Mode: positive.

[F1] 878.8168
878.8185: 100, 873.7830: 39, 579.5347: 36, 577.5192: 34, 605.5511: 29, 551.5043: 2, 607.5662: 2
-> [M+NH4]+ of TG 52:1, C55H104O6 (rule-based lipid annotation). Only the total of carbons and double bonds is known. RT 647 s.

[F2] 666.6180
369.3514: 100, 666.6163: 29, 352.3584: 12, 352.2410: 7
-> CE 18:2, C45H76O2, [M+NH4]+; cholesteryl ester by its class-specific fragments. RT 643 s.

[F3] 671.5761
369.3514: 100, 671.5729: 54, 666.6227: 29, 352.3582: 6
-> [M+Na]+ of CE 18:2, C45H76O2. Another ion of the same compound would help confirm this. RT 644 s.

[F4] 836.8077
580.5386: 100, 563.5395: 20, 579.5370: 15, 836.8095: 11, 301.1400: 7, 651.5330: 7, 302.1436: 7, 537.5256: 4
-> Ion formula probably C53H106NO5+. RT 654 s.

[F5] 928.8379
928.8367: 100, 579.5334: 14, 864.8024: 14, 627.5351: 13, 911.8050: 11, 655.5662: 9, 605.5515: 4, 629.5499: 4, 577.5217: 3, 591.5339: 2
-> Composition C59H110NO6+; not identified further. Class: Glycerolipids. RT 641 s.

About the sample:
Organism or sample type: Mus musculus
Genotype: ABCA1/ABCG1 double knockout, RPE specific (Tyrosinase Cre)
Material: retinal tissue
Method: QTOF positive mode
Sex: male
Time: 1 year old
Dataset: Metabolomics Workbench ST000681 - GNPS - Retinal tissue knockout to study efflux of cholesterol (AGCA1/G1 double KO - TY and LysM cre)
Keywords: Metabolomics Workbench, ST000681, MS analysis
